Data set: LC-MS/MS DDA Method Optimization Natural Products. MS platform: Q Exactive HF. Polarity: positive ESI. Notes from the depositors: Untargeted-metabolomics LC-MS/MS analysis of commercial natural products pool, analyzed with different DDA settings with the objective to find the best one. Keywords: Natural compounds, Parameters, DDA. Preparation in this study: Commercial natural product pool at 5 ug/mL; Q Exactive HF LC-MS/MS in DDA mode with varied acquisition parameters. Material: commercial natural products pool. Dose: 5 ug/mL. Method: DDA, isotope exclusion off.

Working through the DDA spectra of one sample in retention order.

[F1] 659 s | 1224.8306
Tall: 1085.750 / 1113.745 | Medium: 575.390 / 646.426 / 647.429 / 833.566 / 1112.745 / 1197.839 / 1207.823 | Short: 377.253 / 490.337 / 491.342 / 518.371 / 561.375 / 562.376 / 576.393 / 589.407 / 705.463 / 706.467 / 774.529 / 788.546 / 816.575 / 832.565 / 858.567 / 859.573 / 887.609 / 1084.747 [C54H99N11NaO10+] / 1179.826
C62H111N11NaO12+; most likely C62H111N11O12 as [M+Na]+. No structure assigned.
Ranked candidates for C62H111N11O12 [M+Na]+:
  6% CC=CCC(C)C(O)C1C(=O)NC(CC)C(=O)N(C)CC(=O)N(C)C(C(C)CC)C(=O)NC(C(C)C)C(=O)N(C)C(CC(C)C)C(=O)NC(C)C(=O)NC(C)C(=O)N(C)C(CC(C)C)C(=O)N(C)C(CC(C)C)C(=O)N(C)C(C(C)C)C(=O)N1C
  5% CC=CCC(C)C(O)C1C(=O)NC(CC)C(=O)N(C)CC(=O)N(CC)C(C(C)C)C(=O)NC(C(C)C)C(=O)N(C)C(CC(C)C)C(=O)NC(C)C(=O)NC(C)C(=O)N(C)C(CC(C)C)C(=O)N(C)C(CC(C)C)C(=O)N(C)C(C(C)C)C(=O)N1C
  4% CC=CCC(C)C(O)C1C(=O)NC(CC)C(=O)N(C)CC(=O)N(C)C(CC(C)C)C(=O)NC(C(C)C)C(=O)N(C)C(CC(C)C)C(=O)NC(C)C(=O)NC(C)C(=O)N(C)C(CC(C)C)C(=O)N(CC)C(C(C)C)C(=O)N(C)C(C(C)C)C(=O)N1C
  4% CC=CCC(C)C(O)C1C(=O)NCCCC(=O)N(C)CC(=O)N(C)C(CC(C)C)C(=O)NC(C(C)C)C(=O)N(C)C(CC(C)C)C(=O)NC(C)C(=O)NC(C)C(=O)N(C)C(CC(C)C)C(=O)N(C)C(CC(C)C)C(=O)N(C)C(C(C)C)C(=O)N1C
  81% not listed

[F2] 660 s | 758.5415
Tall: 74.097 / 125.096 [C8H13O+] | Medium: 107.086 [C8H11+] / 109.101 [C8H13+] / 123.080 [C8H11O+] / 139.112 [C9H15O+] / 149.096 [C10H13O+] / 167.106 [C10H15O2+] / 261.185 [C17H25O2+] / 279.194 / 303.314 / 319.226 / 421.294 / 443.315 / 461.326 / 599.389 / 617.407 | Short: 111.081 [C7H11O+] / 133.102 [C10H13+] / 137.096 [C9H13O+] / 161.096 [C11H13O+] / 179.143 [C12H19O+] / 189.128 [C13H17O+] / 235.132 / 267.157 / 283.263 [C18H35O2+] / 303.348 / 425.306
Ion formula C41H76NO11+; adduct and structure open.

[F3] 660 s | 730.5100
Tall: 74.097 / 125.096 [C8H13O+] / 149.096 [C10H13O+] | Medium: 107.086 [C8H11+] / 123.081 [C8H11O+] / 167.107 [C10H15O2+] / 247.169 [C16H23O2+] / 265.180 [C16H25O3+] / 305.211 [C19H29O3+] / 389.270 [C24H37O4+] / 407.278 / 429.301 / 447.310 | Short: 81.070 [C6H9+] / 83.086 [C6H11+] / 95.086 [C7H11+] / 109.102 [C8H13+] / 111.081 [C7H11O+] / 121.065 [C8H9O+] / 121.102 [C9H13+] / 127.112 [C8H15O+] / 155.107 [C9H15O2+] / 165.127 [C11H17O+] / 249.149 [C15H21O3+] / 267.159 [C15H23O4+] / 287.201 [C19H27O2+] / 411.288 / 603.389
Ion formula C39H72NO11+; adduct and structure open.

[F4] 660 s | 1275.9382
Tall: 100.113 [C6H14N+] / 128.107 [C7H14NO+] / 142.086 [C7H12NO2+] / 156.102 [C8H14NO2+] / 156.138 [C9H18NO+] / 171.149 [C9H19N2O+] / 199.144 [C10H19N2O2+] / 224.164 [C13H22NO2+] / 298.212 [C15H28N3O3+] / 425.312 | Medium: 100.040 [C4H6NO2+] / 114.092 [C6H12NO+] / 166.123 [C10H16NO+] / 182.117 [C10H16NO2+] / 184.133 [C10H18NO2+] / 194.118 [C11H16NO2+] / 210.149 [C12H20NO2+] / 212.128 [C11H18NO3+] / 241.191 [C13H25N2O2+] / 251.176 [C14H23N2O2+] / 269.186 [C14H25N2O3+] / 270.182 [C13H24N3O3+] / 322.213 [C17H28N3O3+] / 323.233 [C18H31N2O3+] / 397.281 / 675.481 / 1184.837 / 1202.849 [C62H112N11O12+ (C4H11N lost)]
Ion formula C66H123N12O12+; adduct and structure open.

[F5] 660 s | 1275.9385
Tall: 100.112 [C6H14N+] / 128.107 [C7H14NO+] / 156.102 [C8H14NO2+] / 156.138 [C9H18NO+] / 199.144 [C10H19N2O2+] / 224.164 [C13H22NO2+] | Medium: 100.040 [C4H6NO2+] / 101.116 / 114.092 [C6H12NO+] / 142.086 [C7H12NO2+] / 157.142 / 166.123 [C10H16NO+] / 171.149 [C9H19N2O+] / 194.118 [C11H16NO2+] / 200.148 / 210.149 [C12H20NO2+] / 212.128 [C11H18NO3+] / 225.168 / 241.191 [C13H25N2O2+] / 270.182 [C13H24N3O3+] / 298.213 [C15H28N3O3+] / 299.216 [C8H27N8O4+] / 323.235 [C21H29N3+•] / 324.237 [C11H30N7O4+] / 425.312 / 426.315 [C15H40N9O5+] / 1186.842 [C63H112N9O12+ (C3H11N3 lost)] / 1204.855 [C61H112N12O12+•]
Ion formula C66H123N12O12+; adduct and structure open.

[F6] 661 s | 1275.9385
Tall: 100.112 [C6H14N+] / 128.107 [C7H14NO+] / 156.102 [C8H14NO2+] / 156.138 [C9H18NO+] / 171.149 [C9H19N2O+] / 199.144 [C10H19N2O2+] / 224.164 [C13H22NO2+] / 298.212 [C15H28N3O3+] | Medium: 100.040 [C4H6NO2+] / 114.092 [C6H12NO+] / 142.086 [C7H12NO2+] / 166.123 [C10H16NO+] / 182.118 [C10H16NO2+] / 184.133 [C10H18NO2+] / 194.118 [C11H16NO2+] / 200.147 / 210.149 [C12H20NO2+] / 212.128 [C11H18NO3+] / 225.168 / 241.191 [C13H25N2O2+] / 270.182 [C13H24N3O3+] / 322.213 [C17H28N3O3+] / 323.234 [C18H31N2O3+] / 397.281 / 425.312 / 426.315 / 1185.840 [C63H111N9O12+•] / 1203.853
Ion formula C66H123N12O12+; adduct and structure open.

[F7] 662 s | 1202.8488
Tall: 100.112 [C6H14N+] / 156.102 [C8H14NO2+] / 156.138 [C9H18NO+] / 199.144 [C10H19N2O2+] / 224.164 [C13H22NO2+] | Medium: 86.097 [C5H12N+] / 100.040 [C4H6NO2+] / 114.092 [C6H12NO+] / 128.107 [C7H14NO+] / 138.128 [C9H16N+] / 142.086 [C7H12NO2+] / 166.123 [C10H16NO+] / 171.149 [C9H19N2O+] / 182.117 [C10H16NO2+] / 194.118 [C11H16NO2+] / 200.148 / 210.149 [C12H20NO2+] / 212.128 [C11H18NO3+] / 225.168 / 241.191 [C13H25N2O2+] / 251.175 [C14H23N2O2+] / 270.182 [C13H24N3O3+] / 298.212 [C15H28N3O3+] / 322.213 [C17H28N3O3+] / 323.234 [C18H31N2O3+] / 397.280 / 425.313 / 426.316
C62H112N11O12+; most likely C62H111N11O12 as [M+H]+. No structure assigned. Class: Peptidomimetics.

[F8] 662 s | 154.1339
Tall: 98.072 [C4H8N3+ (C4H8 lost)] | Medium: 57.045 [C2H5N2+ (C6H11N lost)] / 57.071 [C4H9+ (C4H7N3 lost)] / 81.045 [C4H5N2+ (C4H11N lost)] | Short: 122.072 / 154.132 [C8H16N3+ (precursor)]
C8H16N3+; most likely C8H15N3 as [M+H]+. No structure assigned.

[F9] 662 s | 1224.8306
Tall: 1086.754 / 1114.747 [C56H101N9NaO12+] | Medium: 303.331 / 561.372 / 1085.752 / 1113.747 / 1198.833 [C61H111N10NaO12+•] / 1208.823 | Short: 98.037 / 123.856 / 377.253 / 490.341 / 575.391 / 576.391 / 647.426 / 788.526 / 816.574 / 817.565 / 827.594 / 860.572 / 1015.692 / 1180.840 [C61H111N11NaO10+ (CO2 lost)]
C62H111N11NaO12+; most likely C62H111N11O12 as [M+Na]+. No structure assigned.

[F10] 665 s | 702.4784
Tall: 125.096 [C8H13O+] | Medium: 74.097 / 107.086 [C8H11+] / 123.080 [C8H11O+] / 126.099 / 149.096 [C10H13O+] / 150.100 / 218.096 / 247.169 [C16H23O2+] / 248.174 / 265.181 [C16H25O3+] / 266.183 / 390.270 / 408.284 / 430.302 / 448.311 / 604.393 | Short: 89.060 / 95.086 [C7H11+] / 109.065 [C7H9O+] / 109.102 [C8H13+] / 111.081 [C7H11O+] / 135.081 [C9H11O+] / 167.107 [C10H15O2+] / 189.128 [C13H17O+] / 195.138 [C12H19O2+] / 218.121 / 447.308
Ion formula C37H68NO11+; adduct and structure open. Class: Fatty Acyls.

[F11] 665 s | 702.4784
Tall: 74.097 / 125.096 [C8H13O+] / 149.096 [C10H13O+] | Medium: 57.071 [C4H9+] / 89.060 / 107.086 [C8H11+] / 123.080 [C8H11O+] / 167.106 [C10H15O2+] / 247.170 [C16H23O2+] / 265.179 [C16H25O3+] / 305.211 [C19H29O3+] / 389.271 / 407.279 / 429.298 / 447.308 / 603.385 | Short: 99.081 [C6H11O+] / 109.065 [C7H9O+] / 109.102 [C8H13+] / 121.101 [C9H13+] / 125.060 [C7H9O2+] / 133.086 / 135.080 [C9H11O+] / 143.106 [C8H15O2+] / 155.106 [C9H15O2+] / 267.159 [C15H23O4+] / 303.313 / 411.290
Ion formula C37H68NO11+; adduct and structure open. Class: Fatty Acyls.

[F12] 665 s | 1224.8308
Tall: 1224.830 [C62H111N11NaO12+ (precursor)] | Medium: 1084.747 [C54H99N11NaO10+] / 1112.741 [C55H99N11NaO11+] | Short: 136.087 [C7H10N3+] / 136.100 / 377.253 / 448.291 / 450.305 / 490.337 / 504.354 / 518.371 / 561.373 / 575.389 / 589.406 / 646.426 / 688.470 / 705.464 / 731.475 / 773.526 / 787.544 / 815.571 / 832.562 / 858.568 / 886.609 / 1013.701 / 1178.826 [C61H109N11NaO10+ (CH2O2 lost)] / 1196.832 / 1206.819 [C62H109N11NaO11+ (H2O lost)]
C62H111N11NaO12+; most likely C62H111N11O12 as [M+Na]+. No structure assigned.
